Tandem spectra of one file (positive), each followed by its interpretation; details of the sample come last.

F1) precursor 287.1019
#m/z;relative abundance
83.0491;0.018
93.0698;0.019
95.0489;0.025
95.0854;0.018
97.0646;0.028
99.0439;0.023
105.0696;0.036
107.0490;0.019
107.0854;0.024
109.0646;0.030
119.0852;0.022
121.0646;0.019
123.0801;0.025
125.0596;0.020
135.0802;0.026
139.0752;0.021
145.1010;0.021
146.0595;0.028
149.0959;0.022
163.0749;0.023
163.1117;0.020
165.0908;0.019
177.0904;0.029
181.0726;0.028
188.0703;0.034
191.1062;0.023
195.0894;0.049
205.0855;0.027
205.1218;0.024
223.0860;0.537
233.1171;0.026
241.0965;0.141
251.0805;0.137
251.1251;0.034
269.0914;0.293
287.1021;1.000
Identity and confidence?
C15H15N2O4+; most likely C15H14N2O4 as [M+H]+. No structure assigned. Observed at 223 s.
Fragment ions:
- m/z 95.0489 C6H7O+ (loss of C9H8N2O3)
- m/z 97.0646 C6H9O+ (loss of C9H6N2O3)
- m/z 99.0439 C5H7O2+ (loss of C10H8N2O2)
- m/z 105.0696 C8H9+ (loss of C7H6N2O4)
- m/z 107.0854 C8H11+ (loss of C7H4N2O4)
- m/z 109.0646 C7H9O+ (loss of C8H6N2O3)
- m/z 119.0852 C9H11+ (loss of C6H4N2O4)
- m/z 123.0801 C8H11O+ (loss of C7H4N2O3)
- m/z 135.0802 C9H11O+ (loss of C6H4N2O3)
- m/z 146.0595 C9H8NO+ (loss of C6H7NO3)
- m/z 163.0749 C10H11O2+ (loss of C5H4N2O2)
- m/z 177.0904 C11H13O2+ (loss of C4H2N2O2)
- m/z 188.0703 C11H10NO2+ (loss of C4H5NO2)
- m/z 191.1062 C12H15O2+ (loss of C3N2O2)
- m/z 205.0855 C12H13O3+ (loss of C3H2N2O)
- m/z 223.0860 C14H11N2O+ (loss of CH2O2 + H2O)
- m/z 241.0965 C14H13N2O2+ (loss of CH2O2)
- m/z 251.0805 C15H11N2O2+ (loss of 2 H2O)
- m/z 269.0914 C15H13N2O3+ (loss of H2O)
- m/z 287.1021 C15H15N2O4+ precursor

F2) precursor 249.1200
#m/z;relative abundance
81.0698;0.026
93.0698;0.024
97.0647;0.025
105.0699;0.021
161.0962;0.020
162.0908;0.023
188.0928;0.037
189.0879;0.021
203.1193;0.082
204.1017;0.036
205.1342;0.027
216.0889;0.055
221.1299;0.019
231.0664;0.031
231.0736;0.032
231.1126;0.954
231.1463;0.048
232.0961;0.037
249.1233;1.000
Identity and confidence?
Not annotated. Observed at 167 s.

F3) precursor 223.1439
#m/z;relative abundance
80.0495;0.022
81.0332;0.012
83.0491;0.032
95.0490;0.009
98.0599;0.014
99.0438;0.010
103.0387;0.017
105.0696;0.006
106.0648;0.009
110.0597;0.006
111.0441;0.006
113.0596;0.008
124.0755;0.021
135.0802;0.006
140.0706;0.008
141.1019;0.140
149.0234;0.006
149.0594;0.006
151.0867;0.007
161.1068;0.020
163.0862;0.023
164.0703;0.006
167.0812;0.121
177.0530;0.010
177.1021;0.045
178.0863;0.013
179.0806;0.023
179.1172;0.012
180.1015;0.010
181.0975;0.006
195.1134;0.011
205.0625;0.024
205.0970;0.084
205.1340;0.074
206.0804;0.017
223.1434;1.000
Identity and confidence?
Composition C12H19N2O2+; not identified further. Observed at 77 s.
Fragment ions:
- m/z 80.0495 C5H6N+ (loss of C7H13NO2)
- m/z 81.0332 C5H5O+ (loss of C7H14N2O)
- m/z 83.0491 C5H7O+ (loss of C7H12N2O)
- m/z 95.0490 C6H7O+ (loss of C6H12N2O)
- m/z 98.0599 C5H8NO+ (loss of C7H11NO)
- m/z 99.0438 C5H7O2+ (loss of C7H12N2)
- m/z 105.0696 C8H9+ (loss of C4H10N2O2)
- m/z 106.0648 C7H8N+ (loss of C5H11NO2)
- m/z 110.0597 C6H8NO+ (loss of C6H11NO)
- m/z 111.0441 C6H7O2+ (loss of C6H12N2)
- m/z 113.0596 C6H9O2+ (loss of C6H10N2)
- m/z 124.0755 C7H10NO+ (loss of C5H9NO)
- m/z 135.0802 C9H11O+ (loss of C3H8N2O)
- m/z 140.0706 C7H10NO2+ (loss of C5H9N)
- m/z 141.1019 C7H13N2O+ (loss of C5H6O)
- m/z 149.0594 C9H9O2+ (loss of C3H10N2)
- m/z 151.0867 C8H11N2O+ (loss of C4H8O)
- m/z 161.1068 C10H13N2+ (loss of C2H6O2)
- m/z 163.0862 C9H11N2O+ (loss of C3H8O)
- m/z 164.0703 C9H10NO2+ (loss of C3H9N)
- m/z 167.0812 C8H11N2O2+ (loss of C4H8)
- m/z 177.1021 C10H13N2O+ (loss of C2H6O)
- m/z 178.0863 C10H12NO2+ (loss of C2H7N)
- m/z 179.0806 C9H11N2O2+ (loss of C3H8)
- m/z 179.1172 C10H15N2O+ (loss of C2H4O)
- m/z 180.1015 C10H14NO2+ (loss of C2H5N)
- m/z 181.0975 C9H13N2O2+ (loss of C3H6)
- m/z 205.1340 C12H17N2O+ (loss of H2O)
- m/z 223.1434 C12H19N2O2+ precursor

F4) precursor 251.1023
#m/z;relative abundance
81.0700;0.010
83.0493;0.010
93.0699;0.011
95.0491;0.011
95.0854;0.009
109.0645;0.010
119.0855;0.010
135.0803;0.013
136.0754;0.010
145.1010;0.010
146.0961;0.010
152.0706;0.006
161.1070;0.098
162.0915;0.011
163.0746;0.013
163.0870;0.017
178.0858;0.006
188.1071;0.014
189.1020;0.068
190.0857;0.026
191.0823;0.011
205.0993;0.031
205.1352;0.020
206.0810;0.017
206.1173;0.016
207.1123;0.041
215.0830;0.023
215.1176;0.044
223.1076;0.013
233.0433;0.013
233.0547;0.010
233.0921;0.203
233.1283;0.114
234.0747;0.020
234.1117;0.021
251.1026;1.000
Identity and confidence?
Composition C12H15N2O4+; not identified further. Observed at 92 s.
Fragment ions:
- m/z 81.0700 C6H9+ (loss of C6H6N2O4)
- m/z 83.0493 C5H7O+ (loss of C7H8N2O3)
- m/z 93.0699 C7H9+ (loss of C5H6N2O4)
- m/z 95.0491 C6H7O+ (loss of C6H8N2O3)
- m/z 95.0854 C7H11+ (loss of C5H4N2O4)
- m/z 109.0645 C7H9O+ (loss of C5H6N2O3)
- m/z 119.0855 C9H11+ (loss of C3H4N2O4)
- m/z 135.0803 C9H11O+ (loss of C3H4N2O3)
- m/z 136.0754 C8H10NO+ (loss of C4H5NO3)
- m/z 146.0961 C10H12N+ (loss of C2H3NO4)
- m/z 161.1070 C10H13N2+ (loss of C2H2O4)
- m/z 162.0915 C10H12NO+ (loss of C2H3NO3)
- m/z 163.0746 C10H11O2+ (loss of C2H4N2O2)
- m/z 163.0870 C9H11N2O+ (loss of C3H4O3)
- m/z 189.1020 C11H13N2O+ (loss of CH2O3)
- m/z 190.0857 C11H12NO2+ (loss of CH3NO2)
- m/z 206.0810 C11H12NO3+ (loss of CH3NO)
- m/z 207.1123 C11H15N2O2+ (loss of CO2)
- m/z 223.1076 C11H15N2O3+ (loss of CO)
- m/z 233.0921 C12H13N2O3+ (loss of H2O)
- m/z 234.0747 C12H12NO4+ (loss of NH3)
- m/z 251.1026 C12H15N2O4+ precursor

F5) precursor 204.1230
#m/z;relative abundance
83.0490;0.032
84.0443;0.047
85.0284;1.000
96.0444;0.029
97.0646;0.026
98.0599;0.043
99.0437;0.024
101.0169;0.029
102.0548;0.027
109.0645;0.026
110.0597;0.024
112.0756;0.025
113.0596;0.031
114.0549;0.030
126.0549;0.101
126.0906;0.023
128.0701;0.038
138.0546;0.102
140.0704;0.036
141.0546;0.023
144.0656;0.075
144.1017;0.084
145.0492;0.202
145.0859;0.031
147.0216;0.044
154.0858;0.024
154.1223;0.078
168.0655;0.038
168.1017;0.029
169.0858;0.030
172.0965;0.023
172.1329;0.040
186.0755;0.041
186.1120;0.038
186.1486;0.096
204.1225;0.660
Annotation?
Composition C9H18NO4+; not identified further. Observed at 52 s.
Fragment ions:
- m/z 84.0443 C4H6NO+ (loss of C5H12O3)
- m/z 85.0284 C4H5O2+ (loss of C5H13NO2)
- m/z 98.0599 C5H8NO+ (loss of C4H10O3)
- m/z 126.0549 C6H8NO2+ (loss of C3H10O2)
- m/z 138.0546 C7H8NO2+ (loss of C2H10O2)
- m/z 144.0656 C6H10NO3+ (loss of C3H8O)
- m/z 144.1017 C7H14NO2+ (loss of C2H4O2)
- m/z 145.0492 C6H9O4+ (loss of C3H9N)
- m/z 204.1225 C9H18NO4+ precursor

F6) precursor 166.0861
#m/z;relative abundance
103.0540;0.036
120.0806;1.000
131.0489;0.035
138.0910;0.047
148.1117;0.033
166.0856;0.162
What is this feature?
Phenylalanine, C9H11NO2, [M+H]+, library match (level 2). SMILES c1ccc(CC(N)C(=O)O)cc1. Compound class: Carboxylic acids and derivatives. Observed at 94 s.
Fragment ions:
- m/z 103.0540 C8H7+ (loss of CH5NO2)
- m/z 120.0806 C8H10N+ (loss of CH2O2)
- m/z 131.0489 C9H7O+ (loss of H2O + NH3)
- m/z 166.0856 C9H12NO2+ precursor

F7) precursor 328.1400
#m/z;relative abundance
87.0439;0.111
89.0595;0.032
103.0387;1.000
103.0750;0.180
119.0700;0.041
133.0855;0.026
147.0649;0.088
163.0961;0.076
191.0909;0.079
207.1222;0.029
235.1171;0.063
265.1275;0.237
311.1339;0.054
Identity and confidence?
Composition C15H22NO7+; not identified further. Observed at 179 s.
Fragment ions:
- m/z 87.0439 C4H7O2+
- m/z 103.0387 C4H7O3+
- m/z 103.0750 C5H11O2+
- m/z 119.0700 C5H11O3+
- m/z 147.0649 C6H11O4+ (loss of C9H11NO3)
- m/z 163.0961 C7H15O4+ (loss of C8H7NO3)
- m/z 191.0909 C8H15O5+ (loss of C7H7NO2)
- m/z 235.1171 C10H19O6+ (loss of C5H3NO)

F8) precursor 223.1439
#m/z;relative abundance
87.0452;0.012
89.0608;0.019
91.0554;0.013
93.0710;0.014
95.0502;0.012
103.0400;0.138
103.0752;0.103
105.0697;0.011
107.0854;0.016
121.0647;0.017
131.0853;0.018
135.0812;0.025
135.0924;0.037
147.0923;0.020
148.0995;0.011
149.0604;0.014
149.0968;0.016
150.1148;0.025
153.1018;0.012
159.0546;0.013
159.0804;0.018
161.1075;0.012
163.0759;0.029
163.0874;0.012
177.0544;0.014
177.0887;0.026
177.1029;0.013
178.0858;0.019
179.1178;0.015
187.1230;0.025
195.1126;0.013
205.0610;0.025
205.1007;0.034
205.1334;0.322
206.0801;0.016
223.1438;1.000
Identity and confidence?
Composition C12H19N2O2+; not identified further. Observed at 155 s.
Fragment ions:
- m/z 103.0752 C5H11O2+ (loss of C7H8N2)
- m/z 107.0854 C8H11+ (loss of C4H8N2O2)
- m/z 121.0647 C8H9O+ (loss of C4H10N2O)
- m/z 131.0853 C10H11+ (loss of C2H8N2O2)
- m/z 135.0812 C9H11O+ (loss of C3H8N2O)
- m/z 147.0923 C9H11N2+ (loss of C3H8O2)
- m/z 149.0604 C9H9O2+ (loss of C3H10N2)
- m/z 149.0968 C10H13O+ (loss of C2H6N2O)
- m/z 159.0804 C11H11O+ (loss of CH8N2O)
- m/z 163.0759 C10H11O2+ (loss of C2H8N2)
- m/z 178.0858 C10H12NO2+ (loss of C2H7N)
- m/z 179.1178 C10H15N2O+ (loss of C2H4O)
- m/z 187.1230 C12H15N2+ (loss of 2 H2O)
- m/z 195.1126 C10H15N2O2+ (loss of C2H4)
- m/z 205.1334 C12H17N2O+ (loss of H2O)
- m/z 223.1438 C12H19N2O2+ precursor

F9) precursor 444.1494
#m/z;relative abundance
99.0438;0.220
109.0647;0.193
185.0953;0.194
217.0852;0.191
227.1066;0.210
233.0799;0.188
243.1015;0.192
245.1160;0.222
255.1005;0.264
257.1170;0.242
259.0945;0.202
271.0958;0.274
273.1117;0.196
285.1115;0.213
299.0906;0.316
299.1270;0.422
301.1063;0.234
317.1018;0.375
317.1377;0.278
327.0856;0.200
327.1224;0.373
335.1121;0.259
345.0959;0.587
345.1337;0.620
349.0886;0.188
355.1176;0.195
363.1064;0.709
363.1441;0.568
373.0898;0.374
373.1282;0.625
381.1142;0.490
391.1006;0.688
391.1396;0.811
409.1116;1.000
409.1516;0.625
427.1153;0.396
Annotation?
C19H26NO11+; most likely C19H22O11 as [M+NH4]+. No structure assigned. Observed at 186 s.
Fragment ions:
- m/z 99.0438 C5H7O2+
- m/z 109.0647 C7H9O+
- m/z 185.0953 C13H13O+
- m/z 217.0852 C13H13O3+
- m/z 227.1066 C15H15O2+
- m/z 233.0799 C13H13O4+
- m/z 243.1015 C15H15O3+
- m/z 245.1160 C15H17O3+ (loss of C4H9NO8)
- m/z 255.1005 C16H15O3+ (loss of C3H11NO8)
- m/z 257.1170 C16H17O3+ (loss of C3H9NO8)
- m/z 271.0958 C16H15O4+ (loss of C3H11NO7)
- m/z 273.1117 C16H17O4+ (loss of C3H9NO7)
- m/z 285.1115 C17H17O4+ (loss of C2H9NO7)
- m/z 299.0906 C17H15O5+ (loss of C2H11NO6)
- m/z 299.1270 C18H19O4+ (loss of CH7NO7)
- m/z 301.1063 C17H17O5+ (loss of C2H9NO6)
- m/z 317.1018 C17H17O6+ (loss of C2H9NO5)
- m/z 317.1377 C18H21O5+ (loss of CH5NO6)
- m/z 327.0856 C18H15O6+ (loss of CH11NO5)
- m/z 335.1121 C17H19O7+ (loss of C2H7NO4)
- m/z 345.0959 C18H17O7+ (loss of CH9NO4)
- m/z 363.1064 C18H19O8+ (loss of CH7NO3)
- m/z 391.1006 C19H19O9+ (loss of 2 H2O + NH3)
- m/z 409.1116 C19H21O10+ (loss of H2O + NH3)

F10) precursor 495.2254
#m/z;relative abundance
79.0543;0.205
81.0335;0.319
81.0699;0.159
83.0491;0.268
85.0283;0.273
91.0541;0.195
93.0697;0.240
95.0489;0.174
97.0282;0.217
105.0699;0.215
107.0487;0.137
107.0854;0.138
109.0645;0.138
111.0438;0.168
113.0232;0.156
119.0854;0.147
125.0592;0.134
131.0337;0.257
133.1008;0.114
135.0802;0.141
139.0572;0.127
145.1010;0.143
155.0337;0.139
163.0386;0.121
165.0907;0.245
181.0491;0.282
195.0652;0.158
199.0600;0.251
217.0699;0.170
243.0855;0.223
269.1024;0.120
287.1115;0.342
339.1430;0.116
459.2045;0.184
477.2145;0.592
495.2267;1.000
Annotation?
Level 4: C22H39O10S+. Observed at 53 s.
Fragment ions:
- m/z 79.0543 C6H7+
- m/z 81.0335 C5H5O+
- m/z 81.0699 C6H9+
- m/z 83.0491 C5H7O+
- m/z 85.0283 C4H5O2+
- m/z 91.0541 C7H7+
- m/z 93.0697 C7H9+
- m/z 95.0489 C6H7O+
- m/z 97.0282 C5H5O2+
- m/z 105.0699 C8H9+
- m/z 107.0487 C7H7O+
- m/z 107.0854 C8H11+
- m/z 109.0645 C7H9O+
- m/z 111.0438 C6H7O2+
- m/z 113.0232 C5H5O3+
- m/z 119.0854 C9H11+
- m/z 125.0592 C7H9O2+
- m/z 131.0337 C5H7O4+
- m/z 135.0802 C9H11O+
- m/z 139.0572 C8H11S+
- m/z 155.0337 C7H7O4+
- m/z 163.0386 C9H7O3+
- m/z 165.0907 C10H13O2+
- m/z 181.0491 C9H9O4+
- m/z 195.0652 C10H11O4+
- m/z 199.0600 C9H11O5+
- m/z 217.0699 C9H13O6+
- m/z 243.0855 C11H15O6+
- m/z 269.1024 C13H17O6+
- m/z 287.1115 C13H19O7+
- m/z 459.2045 C22H35O8S+ (loss of 2 H2O)
- m/z 477.2145 C22H37O9S+ (loss of H2O)
- m/z 495.2267 C22H39O10S+ precursor

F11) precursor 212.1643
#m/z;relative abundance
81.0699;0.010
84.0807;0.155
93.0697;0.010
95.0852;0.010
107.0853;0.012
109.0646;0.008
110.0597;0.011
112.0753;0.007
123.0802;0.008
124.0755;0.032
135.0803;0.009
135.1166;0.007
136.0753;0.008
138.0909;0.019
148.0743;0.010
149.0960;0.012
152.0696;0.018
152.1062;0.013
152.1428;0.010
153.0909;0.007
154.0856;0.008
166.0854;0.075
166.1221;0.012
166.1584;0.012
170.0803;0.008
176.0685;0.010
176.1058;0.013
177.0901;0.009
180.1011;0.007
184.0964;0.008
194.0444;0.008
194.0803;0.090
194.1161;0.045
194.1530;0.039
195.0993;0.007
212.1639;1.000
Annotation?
Composition C12H22NO2+; not identified further. Observed at 174 s.
Fragment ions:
- m/z 81.0699 C6H9+ (loss of C6H13NO2)
- m/z 84.0807 C5H10N+ (loss of C7H12O2)
- m/z 93.0697 C7H9+ (loss of C5H13NO2)
- m/z 95.0852 C7H11+ (loss of C5H11NO2)
- m/z 107.0853 C8H11+ (loss of C4H11NO2)
- m/z 109.0646 C7H9O+ (loss of C5H13NO)
- m/z 110.0597 C6H8NO+ (loss of C6H14O)
- m/z 112.0753 C6H10NO+ (loss of C6H12O)
- m/z 123.0802 C8H11O+ (loss of C4H11NO)
- m/z 124.0755 C7H10NO+ (loss of C5H12O)
- m/z 135.0803 C9H11O+ (loss of C3H11NO)
- m/z 135.1166 C10H15+ (loss of C2H7NO2)
- m/z 138.0909 C8H12NO+ (loss of C4H10O)
- m/z 149.0960 C10H13O+ (loss of C2H9NO)
- m/z 152.1062 C9H14NO+ (loss of C3H8O)
- m/z 152.1428 C10H18N+ (loss of C2H4O2)
- m/z 153.0909 C9H13O2+ (loss of C3H9N)
- m/z 154.0856 C8H12NO2+ (loss of C4H10)
- m/z 166.1221 C10H16NO+ (loss of C2H6O)
- m/z 166.1584 C11H20N+ (loss of CH2O2)
- m/z 194.1530 C12H20NO+ (loss of H2O)
- m/z 212.1639 C12H22NO2+ precursor

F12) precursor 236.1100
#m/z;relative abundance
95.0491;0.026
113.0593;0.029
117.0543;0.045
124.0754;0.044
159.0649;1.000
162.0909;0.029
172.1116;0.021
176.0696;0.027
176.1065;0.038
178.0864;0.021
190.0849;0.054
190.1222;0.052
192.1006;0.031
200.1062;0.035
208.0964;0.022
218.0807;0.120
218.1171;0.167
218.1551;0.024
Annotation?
No confident match or formula. Observed at 80 s.
